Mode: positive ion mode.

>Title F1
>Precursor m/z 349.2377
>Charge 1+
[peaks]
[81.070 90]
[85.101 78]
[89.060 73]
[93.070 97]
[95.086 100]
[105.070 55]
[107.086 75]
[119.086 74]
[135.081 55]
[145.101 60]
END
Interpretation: Level 3: related to the [M+H]+ ion of 3-HYDROXY-4-(SUCCIN-2-YL)-CARYOLANE delta-LACTONE, CC12CCC3C(CC3(C)C)C3(C1)OC(=O)CC(C(=O)O)C3CC2, with +C2H4 (+28.0313 Da). Likely C21H32O4, observed as [M+H]+. The formula is firmer than the structure. tR 10.4 min.
Peak assignments: 81.070 C6H9+; 85.101 C6H13+; 93.070 C7H9+; 95.086 C7H11+; 105.070 C8H9+; 107.086 C8H11+; 119.086 C9H11+; 135.081 C9H11O+; 145.101 C11H13+

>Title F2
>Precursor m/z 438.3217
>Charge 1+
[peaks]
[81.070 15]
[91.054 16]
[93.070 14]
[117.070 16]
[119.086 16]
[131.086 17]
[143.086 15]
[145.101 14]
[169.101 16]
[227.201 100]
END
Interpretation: The ion is C25H44NO5+. Estimated probability 0.99. tR 10.5 min.
Peak assignments: 81.070 C6H9+; 91.054 C7H7+; 93.070 C7H9+; 117.070 C9H9+; 119.086 C9H11+; 131.086 C10H11+; 143.086 C11H11+; 145.101 C11H13+; 169.101 C13H13+; 227.201 C14H27O2+

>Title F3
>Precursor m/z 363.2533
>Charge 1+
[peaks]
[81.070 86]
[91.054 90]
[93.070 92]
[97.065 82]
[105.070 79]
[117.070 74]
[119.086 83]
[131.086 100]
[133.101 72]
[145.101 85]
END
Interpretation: The ion is C22H35O4+. Estimated probability 1.00. tR 10.5 min.
Peak assignments: 81.070 C6H9+; 91.054 C7H7+; 93.070 C7H9+; 97.065 C6H9O+; 105.070 C8H9+; 117.070 C9H9+; 119.086 C9H11+; 131.086 C10H11+; 133.101 C10H13+; 145.101 C11H13+

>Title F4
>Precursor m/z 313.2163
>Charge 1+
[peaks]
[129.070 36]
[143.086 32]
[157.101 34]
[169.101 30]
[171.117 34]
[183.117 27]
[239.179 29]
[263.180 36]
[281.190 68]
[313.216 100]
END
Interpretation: The ion is C21H29O2+. Estimated probability 1.00. tR 10.5 min.
Peak assignments: 129.070 C10H9+ loss of C11H20O2; 143.086 C11H11+ loss of C10H18O2; 157.101 C12H13+ loss of C9H16O2; 169.101 C13H13+ loss of C8H16O2; 171.117 C13H15+ loss of C8H14O2; 183.117 C14H15+ loss of C7H14O2; 239.179 C18H23+ loss of C3H6O2; 263.180 C20H23+ loss of CH6O2; 281.190 C20H25O+ loss of CH4O; 313.216 C21H29O2+ (precursor)

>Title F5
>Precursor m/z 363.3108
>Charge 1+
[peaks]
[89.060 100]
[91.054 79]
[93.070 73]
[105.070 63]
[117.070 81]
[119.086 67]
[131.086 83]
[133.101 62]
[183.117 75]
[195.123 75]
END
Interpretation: The ion is C20H43O5+. Another ion of the same compound would help confirm this. Estimated probability 0.97. tR 10.5 min.
Peak assignments: 91.054 C7H7+; 93.070 C7H9+; 105.070 C8H9+; 117.070 C9H9+; 119.086 C9H11+; 131.086 C10H11+; 133.101 C10H13+; 195.123 C8H19O5+ loss of C12H24

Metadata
Source given for the study: Ocean Environmental Samples
Instrument: Q Exactive
Study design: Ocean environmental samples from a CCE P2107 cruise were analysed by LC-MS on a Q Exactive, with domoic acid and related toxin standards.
Setting: ocean, CCE P2107 cruise
Method: Q Exactive
Title: 220420 CCEP2107JA EnvMetabOrbi
Tags: Ocean
